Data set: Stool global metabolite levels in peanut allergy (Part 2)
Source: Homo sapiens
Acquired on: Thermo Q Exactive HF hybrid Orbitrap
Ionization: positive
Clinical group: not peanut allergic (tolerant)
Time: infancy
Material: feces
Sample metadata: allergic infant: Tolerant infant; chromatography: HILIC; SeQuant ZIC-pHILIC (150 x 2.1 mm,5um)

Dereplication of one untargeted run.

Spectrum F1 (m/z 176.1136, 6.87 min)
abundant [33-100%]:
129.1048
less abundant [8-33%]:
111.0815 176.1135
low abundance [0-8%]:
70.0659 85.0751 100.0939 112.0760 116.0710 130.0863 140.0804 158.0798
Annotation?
Unassigned.

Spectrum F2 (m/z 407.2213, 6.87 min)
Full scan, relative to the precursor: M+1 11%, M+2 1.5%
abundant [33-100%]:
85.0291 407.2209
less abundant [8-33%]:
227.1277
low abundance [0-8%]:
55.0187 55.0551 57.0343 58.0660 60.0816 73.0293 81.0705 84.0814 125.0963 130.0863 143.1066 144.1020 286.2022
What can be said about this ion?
Likely formula C18H34N2O6S ([M+H]+, ion C18H35N2O6S+).
Peak assignments: 55.0187: C3H3O+; 55.0551: C4H7+; 60.0816: C3H10N+; 84.0814: C5H10N+; 85.0291: C4H5O2+; 125.0963: C8H13O+; 130.0863: C6H12NO2+; 144.1020: C7H14NO2+; 227.1277: C12H19O4+; 407.2209: precursor
Chance of each structure for C18H34N2O6S [M+H]+: CCCCCC(CC(=O)OC(CC(=O)[O-])C[N+](C)(C)C)SCC(N)C(=O)O (in silico) (0.19); other (0.81)

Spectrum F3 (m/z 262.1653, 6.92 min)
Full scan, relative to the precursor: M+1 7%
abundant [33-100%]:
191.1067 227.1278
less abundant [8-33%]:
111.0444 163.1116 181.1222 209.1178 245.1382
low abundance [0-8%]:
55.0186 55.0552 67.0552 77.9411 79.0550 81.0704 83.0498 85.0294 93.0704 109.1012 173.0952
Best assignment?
Ion formula C12H24NO5+; adduct and structure open.
Peak assignments: 67.0552: C5H7+; 83.0498: C5H7O+; 111.0444: C6H7O2+; 163.1116: C11H15O+ (CH9NO4 lost); 181.1222: C11H17O2+ (CH7NO3 lost); 191.1067: C12H15O2+ (H9NO3 lost); 209.1178: C12H17O3+ (2 H2O + NH3 lost); 227.1278: C12H19O4+ (H2O + NH3 lost); 245.1382: C12H21O5+ (NH3 lost)

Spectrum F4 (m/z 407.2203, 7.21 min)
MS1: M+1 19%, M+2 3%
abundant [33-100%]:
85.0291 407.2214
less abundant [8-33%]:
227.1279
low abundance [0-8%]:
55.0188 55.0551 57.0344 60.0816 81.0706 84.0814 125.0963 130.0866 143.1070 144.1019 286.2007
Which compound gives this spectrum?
Likely formula C18H34N2O6S ([M+H]+, ion C18H35N2O6S+).
Peak assignments: 55.0188: C3H3O+; 55.0551: C4H7+; 60.0816: C3H10N+; 84.0814: C5H10N+; 85.0291: C4H5O2+; 125.0963: C8H13O+; 130.0866: C6H12NO2+; 143.1070: C8H15O2+; 144.1019: C7H14NO2+; 227.1279: C12H19O4+; 407.2214: precursor
Chance of each structure for C18H34N2O6S [M+H]+: CCCCCC(CC(=O)OC(CC(=O)[O-])C[N+](C)(C)C)SCC(N)C(=O)O (in silico) (0.19); other (0.81)

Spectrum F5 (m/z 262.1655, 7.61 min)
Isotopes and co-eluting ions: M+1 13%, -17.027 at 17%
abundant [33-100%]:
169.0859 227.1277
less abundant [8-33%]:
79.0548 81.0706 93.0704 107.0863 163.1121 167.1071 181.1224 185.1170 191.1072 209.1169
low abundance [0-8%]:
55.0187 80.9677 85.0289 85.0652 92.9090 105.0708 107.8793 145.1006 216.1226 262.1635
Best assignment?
Likely formula C12H20O5 ([M+NH4]+, ion C12H24NO5+).
Peak assignments: 79.0548: C6H7+; 81.0706: C6H9+; 93.0704: C7H9+; 107.0863: C8H11+; 163.1121: C11H15O+ (CH9NO4 lost); 167.1071: C10H15O2+ (C2H9NO3 lost); 169.0859: C9H13O3+ (C3H11NO2 lost); 181.1224: C11H17O2+ (CH7NO3 lost); 185.1170: C10H17O3+ (C2H7NO2 lost); 191.1072: C12H15O2+ (H9NO3 lost); 209.1169: C12H17O3+ (2 H2O + NH3 lost); 216.1226: C10H18NO4+ (C2H6O lost); 227.1277: C12H19O4+ (H2O + NH3 lost); 262.1635: precursor

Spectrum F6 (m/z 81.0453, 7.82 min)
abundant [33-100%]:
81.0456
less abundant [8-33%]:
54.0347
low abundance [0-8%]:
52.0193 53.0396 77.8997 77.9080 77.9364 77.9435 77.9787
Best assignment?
Not annotated.

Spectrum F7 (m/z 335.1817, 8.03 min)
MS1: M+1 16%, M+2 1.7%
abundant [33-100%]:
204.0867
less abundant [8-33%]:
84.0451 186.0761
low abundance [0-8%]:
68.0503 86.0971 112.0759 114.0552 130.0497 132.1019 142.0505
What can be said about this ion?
Best formula C14H26N2O7 as [M+H]+; not identified further.
Peak assignments: 68.0503: C4H6N+; 84.0451: C4H6NO+; 86.0971: C5H12N+; 114.0552: C5H8NO2+; 132.1019: C6H14NO2+; 186.0761: C8H12NO4+; 204.0867: C8H14NO5+

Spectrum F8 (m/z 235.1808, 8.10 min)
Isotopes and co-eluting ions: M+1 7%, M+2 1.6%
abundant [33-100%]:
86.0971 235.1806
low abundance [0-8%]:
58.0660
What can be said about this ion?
Likely formula C14H22N2O ([M+H]+, ion C14H23N2O+).
Peak assignments: 58.0660: C3H8N+; 86.0971: C5H12N+; 235.1806: precursor

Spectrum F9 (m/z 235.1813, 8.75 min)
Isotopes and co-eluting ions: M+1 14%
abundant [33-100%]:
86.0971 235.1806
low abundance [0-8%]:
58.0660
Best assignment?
Likely formula C14H22N2O ([M+H]+, ion C14H23N2O+).
Peak assignments: 58.0660: C3H8N+; 86.0971: C5H12N+; 235.1806: precursor

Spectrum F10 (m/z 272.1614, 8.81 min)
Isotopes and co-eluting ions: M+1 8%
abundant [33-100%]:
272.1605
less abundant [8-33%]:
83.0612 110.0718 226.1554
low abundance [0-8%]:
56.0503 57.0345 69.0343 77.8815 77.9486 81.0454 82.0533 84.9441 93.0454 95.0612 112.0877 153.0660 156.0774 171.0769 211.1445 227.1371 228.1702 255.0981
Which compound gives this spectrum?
Level 3: related to the [M+H]+ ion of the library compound, CCCC(C)NC(Cc1cnc[nH]1)C(=O)O, with +CH2O2 (+46.0055 Da). Formula C12H21N3O4, [M+H]+. Treat the relationship as a lead only.
Peak assignments: 83.0612: C4H7N2+; 93.0454: C5H5N2+; 95.0612: C5H7N2+; 110.0718: C5H8N3+; 112.0877: C5H10N3+; 156.0774: C6H10N3O2+; 226.1554: C11H20N3O2+ (CH2O2 lost); 228.1702: C11H22N3O2+ (CO2 lost); 272.1605: precursor

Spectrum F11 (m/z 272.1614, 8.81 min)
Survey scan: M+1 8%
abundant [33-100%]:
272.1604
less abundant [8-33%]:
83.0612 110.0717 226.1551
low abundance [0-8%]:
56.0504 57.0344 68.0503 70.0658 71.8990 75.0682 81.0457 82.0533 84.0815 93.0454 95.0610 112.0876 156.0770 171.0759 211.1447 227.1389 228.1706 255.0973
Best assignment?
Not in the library, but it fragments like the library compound (CCCC(C)NC(Cc1cnc[nH]1)C(=O)O) offset by +46.0055 = +CH2O2. Formula C12H21N3O4, [M+H]+. The link is tentative.
Peak assignments: 83.0612: C4H7N2+; 93.0454: C5H5N2+; 95.0610: C5H7N2+; 110.0717: C5H8N3+; 112.0876: C5H10N3+; 156.0770: C6H10N3O2+; 226.1551: C11H20N3O2+ (CH2O2 lost); 228.1706: C11H22N3O2+ (CO2 lost); 272.1604: precursor

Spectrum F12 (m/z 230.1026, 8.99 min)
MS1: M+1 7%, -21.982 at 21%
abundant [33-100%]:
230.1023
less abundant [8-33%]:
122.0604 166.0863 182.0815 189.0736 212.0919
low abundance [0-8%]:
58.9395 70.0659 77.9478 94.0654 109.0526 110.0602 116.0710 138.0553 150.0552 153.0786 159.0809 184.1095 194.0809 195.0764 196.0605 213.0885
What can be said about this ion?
Ion formula C10H16NO5+; adduct and structure open.
Peak assignments: 70.0659: C4H8N+; 94.0654: C6H8N+; 109.0526: C6H7NO+•; 110.0602: C6H8NO+; 116.0710: C5H10NO2+; 122.0604: C7H8NO+; 138.0553: C7H8NO2+ (C3H8O3 lost); 150.0552: C8H8NO2+ (C2H8O3 lost); 153.0786: C8H11NO2+•; 166.0863: C9H12NO2+ (CH2O2 + H2O lost); 182.0815: C9H12NO3+ (CH4O2 lost); 194.0809: C10H12NO3+ (2 H2O lost); 196.0605: C9H10NO4+ (CH6O lost); 212.0919: C10H14NO4+ (H2O lost); 230.1023: precursor

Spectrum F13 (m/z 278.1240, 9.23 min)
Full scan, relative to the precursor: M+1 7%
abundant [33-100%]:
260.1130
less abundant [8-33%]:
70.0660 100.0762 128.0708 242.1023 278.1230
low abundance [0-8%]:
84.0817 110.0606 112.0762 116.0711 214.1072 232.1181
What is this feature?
Likely formula C11H19NO7 ([M+H]+, ion C11H20NO7+). Class: Carboxylic acids and derivatives.
Peak assignments: 70.0660: C4H8N+; 84.0817: C5H10N+; 100.0762: C5H10NO+; 116.0711: C5H10NO2+; 128.0708: C6H10NO2+; 232.1181: C10H18NO5+ (CH2O2 lost); 242.1023: C11H16NO5+ (2 H2O lost); 260.1130: C11H18NO6+ (H2O lost); 278.1230: precursor
Chance of each structure for C11H19NO7 [M+H]+: N-(1-Deoxy-1-fructosyl)proline, O=C(O)C1CCCN1CC1(O)OC(CO)C(O)C1O (0.27); O=C(O)C1CCCN1CC1(O)OCC(O)C(O)C1O (0.16); O=C(OCC1OC(O)C(O)C(O)C1O)C1CCCN1 (0.04); O=CC(O)C(O)C(O)C(O)CN1CCCC1C(=O)O (in silico) (0.04); other (0.49)

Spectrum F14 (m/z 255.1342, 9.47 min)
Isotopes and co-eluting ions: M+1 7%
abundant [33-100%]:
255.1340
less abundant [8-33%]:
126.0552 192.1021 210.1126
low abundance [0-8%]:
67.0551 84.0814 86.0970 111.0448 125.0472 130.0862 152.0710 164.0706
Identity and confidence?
Ion formula C12H19N2O4+; adduct and structure open. Class: Carboxylic acids and derivatives.
Peak assignments: 67.0551: C5H7+; 84.0814: C5H10N+; 86.0970: C5H12N+; 126.0552: C6H8NO2+; 152.0710: C8H10NO2+; 164.0706: C9H10NO2+ (C3H9NO2 lost); 192.1021: C11H14NO2+ (CH5NO2 lost); 210.1126: C11H16NO3+ (CH3NO lost); 255.1340: precursor

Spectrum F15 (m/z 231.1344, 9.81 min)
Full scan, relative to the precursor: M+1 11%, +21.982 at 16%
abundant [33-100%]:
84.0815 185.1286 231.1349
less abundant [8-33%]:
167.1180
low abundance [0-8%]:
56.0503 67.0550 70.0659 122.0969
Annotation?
Likely formula C10H18N2O4 ([M+H]+, ion C10H19N2O4+). Class: Carboxylic acids and derivatives.
Peak assignments: 56.0503: C3H6N+; 70.0659: C4H8N+; 84.0815: C5H10N+; 122.0969: C8H12N+; 167.1180: C9H15N2O+ (CH2O2 + H2O lost); 185.1286: C9H17N2O2+ (CH2O2 lost); 231.1349: precursor

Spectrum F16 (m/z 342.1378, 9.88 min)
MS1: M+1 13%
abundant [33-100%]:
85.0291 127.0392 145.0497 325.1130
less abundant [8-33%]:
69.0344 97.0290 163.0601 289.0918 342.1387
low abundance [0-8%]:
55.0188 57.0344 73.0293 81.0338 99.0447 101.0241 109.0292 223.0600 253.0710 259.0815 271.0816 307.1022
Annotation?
Likely formula C12H20O10 ([M+NH4]+, ion C12H24NO10+).
Peak assignments: 55.0188: C3H3O+; 57.0344: C3H5O+; 69.0344: C4H5O+; 81.0338: C5H5O+; 85.0291: C4H5O2+; 97.0290: C5H5O2+; 99.0447: C5H7O2+; 101.0241: C4H5O3+; 127.0392: C6H7O3+; 145.0497: C6H9O4+; 163.0601: C6H11O5+; 223.0600: C11H11O5+; 271.0816: C12H15O7+ (H9NO3 lost); 289.0918: C12H17O8+ (2 H2O + NH3 lost); 307.1022: C12H19O9+ (H2O + NH3 lost); 325.1130: C12H21O10+ (NH3 lost); 342.1387: precursor
Chance of each structure for C12H20O10 [M+NH4]+: bis-fructose 2',1:2,1'-dianhydride, OCC1OC2(COC3(CO2)OC(CO)C(O)C3O)C(O)C1O (0.11); OCC1OC(O)C(O)C(O)C1OC1OC2COC(C2O)C1O (0.10); OCC1OC2OCC3(OCC(O)C(O)C3O)OC2C(O)C1O (0.10); OCC1OC2OC3C(OC(CO)C(O)C3O)OC2C(O)C1O (0.10); OCC1OC2OCC3(OC(CO)C(O)C3O)OC2C(O)C1O (0.09); other (0.50)

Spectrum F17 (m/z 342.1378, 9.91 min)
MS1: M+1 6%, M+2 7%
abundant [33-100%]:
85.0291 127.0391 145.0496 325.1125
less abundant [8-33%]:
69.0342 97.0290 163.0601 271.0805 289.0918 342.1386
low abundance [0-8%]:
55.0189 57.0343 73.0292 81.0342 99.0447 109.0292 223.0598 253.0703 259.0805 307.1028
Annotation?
Likely formula C12H20O10 ([M+NH4]+, ion C12H24NO10+).
Peak assignments: 55.0189: C3H3O+; 57.0343: C3H5O+; 69.0342: C4H5O+; 73.0292: C3H5O2+; 81.0342: C5H5O+; 85.0291: C4H5O2+; 97.0290: C5H5O2+; 99.0447: C5H7O2+; 127.0391: C6H7O3+; 145.0496: C6H9O4+; 163.0601: C6H11O5+; 223.0598: C11H11O5+; 289.0918: C12H17O8+ (2 H2O + NH3 lost); 307.1028: C12H19O9+ (H2O + NH3 lost); 325.1125: C12H21O10+ (NH3 lost); 342.1386: precursor
Chance of each structure for C12H20O10 [M+NH4]+: bis-fructose 2',1:2,1'-dianhydride, OCC1OC2(COC3(CO2)OC(CO)C(O)C3O)C(O)C1O (0.11); OCC1OC(O)C(O)C(O)C1OC1OC2COC(C2O)C1O (0.10); OCC1OC2OCC3(OCC(O)C(O)C3O)OC2C(O)C1O (0.10); OCC1OC2OC3C(OC(CO)C(O)C3O)OC2C(O)C1O (0.10); OCC1OC2OCC3(OC(CO)C(O)C3O)OC2C(O)C1O (0.09); other (0.50)

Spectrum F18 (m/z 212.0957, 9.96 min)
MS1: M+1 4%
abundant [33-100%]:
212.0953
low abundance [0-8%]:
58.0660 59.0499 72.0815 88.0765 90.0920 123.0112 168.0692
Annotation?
Ion formula C7H18NO4S+; adduct and structure open.
Peak assignments: 58.0660: C3H8N+; 59.0499: C3H7O+; 72.0815: C4H10N+; 88.0765: C4H10NO+; 90.0920: C4H12NO+; 123.0112: C3H7O3S+ (C4H11NO lost); 168.0692: C5H14NO3S+ (C2H4O lost); 212.0953: precursor
Chance of each structure for C7H17NO4S [M+H]+: C[N+](C)(CCO)CCCS(=O)(=O)[O-] (0.30); other (0.70)

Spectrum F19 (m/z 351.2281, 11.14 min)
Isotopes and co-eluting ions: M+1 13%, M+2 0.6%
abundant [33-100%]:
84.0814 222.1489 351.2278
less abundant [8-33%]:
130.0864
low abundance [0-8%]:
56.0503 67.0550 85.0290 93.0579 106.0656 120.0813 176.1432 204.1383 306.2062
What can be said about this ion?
Formula only (level 4): C19H30N2O4, [M+H]+.
Peak assignments: 56.0503: C3H6N+; 67.0550: C5H7+; 84.0814: C5H10N+; 93.0579: C6H7N+•; 106.0656: C7H8N+; 120.0813: C8H10N+; 130.0864: C6H12NO2+; 204.1383: C13H18NO+; 222.1489: C13H20NO2+; 306.2062: C18H28NO3+ (CH3NO lost); 351.2278: precursor

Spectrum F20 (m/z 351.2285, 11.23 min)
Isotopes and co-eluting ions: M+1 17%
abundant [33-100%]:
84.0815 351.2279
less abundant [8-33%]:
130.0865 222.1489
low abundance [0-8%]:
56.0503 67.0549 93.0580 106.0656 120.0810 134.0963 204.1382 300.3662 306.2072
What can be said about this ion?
Formula only (level 4): C19H30N2O4, [M+H]+.
Peak assignments: 56.0503: C3H6N+; 67.0549: C5H7+; 84.0815: C5H10N+; 93.0580: C6H7N+•; 106.0656: C7H8N+; 120.0810: C8H10N+; 130.0865: C6H12NO2+; 204.1382: C13H18NO+; 222.1489: C13H20NO2+; 306.2072: C18H28NO3+ (CH3NO lost); 351.2279: precursor

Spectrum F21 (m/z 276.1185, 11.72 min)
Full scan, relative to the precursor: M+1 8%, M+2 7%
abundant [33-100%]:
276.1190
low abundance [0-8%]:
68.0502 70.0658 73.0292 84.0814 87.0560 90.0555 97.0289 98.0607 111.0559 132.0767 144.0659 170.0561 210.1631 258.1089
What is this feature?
Best ion formula, uncertain: C10H18N3O6+.
Peak assignments: 68.0502: C4H6N+; 70.0658: C4H8N+; 73.0292: C3H5O2+; 84.0814: C5H10N+; 87.0560: C3H7N2O+; 90.0555: C3H8NO2+; 97.0289: C5H5O2+; 98.0607: C5H8NO+; 111.0559: C5H7N2O+; 132.0767: C4H10N3O2+; 144.0659: C6H10NO3+; 170.0561: C6H8N3O3+; 258.1089: C10H16N3O5+ (H2O lost); 276.1190: precursor

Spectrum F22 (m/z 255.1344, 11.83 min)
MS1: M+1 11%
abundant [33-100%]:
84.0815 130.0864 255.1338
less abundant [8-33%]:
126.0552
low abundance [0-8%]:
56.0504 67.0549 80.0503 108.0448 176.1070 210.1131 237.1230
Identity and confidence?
Likely formula C12H18N2O4 ([M+H]+, ion C12H19N2O4+). Class: Carboxylic acids and derivatives.
Peak assignments: 56.0504: C3H6N+; 67.0549: C5H7+; 84.0815: C5H10N+; 108.0448: C6H6NO+; 126.0552: C6H8NO2+; 130.0864: C6H12NO2+; 176.1070: C11H14NO+ (CH5NO3 lost); 210.1131: C11H16NO3+ (CH3NO lost); 255.1338: precursor
Chance of each structure: NC(CCCC[n+]1cc(O)cc(CO)c1)C(=O)O as [M]+ (0.12); Pyridosine, Cc1cc(=O)c(O)cn1CCCCC(N)C(=O)O as [M+H]+ (0.10); Cc1c(O)c(=O)ccn1CCCCC(N)C(=O)O as [M+H]+ (0.04); other (0.74)

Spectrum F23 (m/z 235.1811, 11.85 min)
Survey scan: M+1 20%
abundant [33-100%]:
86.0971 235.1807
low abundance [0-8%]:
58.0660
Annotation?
Likely formula C14H22N2O ([M+H]+, ion C14H23N2O+).
Peak assignments: 58.0660: C3H8N+; 86.0971: C5H12N+; 235.1807: precursor

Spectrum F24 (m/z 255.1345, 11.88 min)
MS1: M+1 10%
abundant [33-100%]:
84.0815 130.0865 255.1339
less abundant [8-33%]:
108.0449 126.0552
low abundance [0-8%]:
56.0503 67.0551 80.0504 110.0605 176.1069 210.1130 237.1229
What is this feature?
Likely formula C12H18N2O4 ([M+H]+, ion C12H19N2O4+). Class: Carboxylic acids and derivatives.
Peak assignments: 56.0503: C3H6N+; 67.0551: C5H7+; 80.0504: C5H6N+; 84.0815: C5H10N+; 108.0449: C6H6NO+; 126.0552: C6H8NO2+; 130.0865: C6H12NO2+; 210.1130: C11H16NO3+ (CH3NO lost); 255.1339: precursor
Chance of each structure: NC(CCCC[n+]1cc(O)cc(CO)c1)C(=O)O as [M]+ (0.12); Pyridosine, Cc1cc(=O)c(O)cn1CCCCC(N)C(=O)O as [M+H]+ (0.10); Cc1c(O)c(=O)ccn1CCCCC(N)C(=O)O as [M+H]+ (0.04); other (0.74)

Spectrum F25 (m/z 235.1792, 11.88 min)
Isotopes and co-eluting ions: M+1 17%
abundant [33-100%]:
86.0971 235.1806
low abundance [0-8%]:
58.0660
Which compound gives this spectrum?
Likely formula C14H22N2O ([M+H]+, ion C14H23N2O+).
Peak assignments: 58.0660: C3H8N+; 86.0971: C5H12N+; 235.1806: precursor
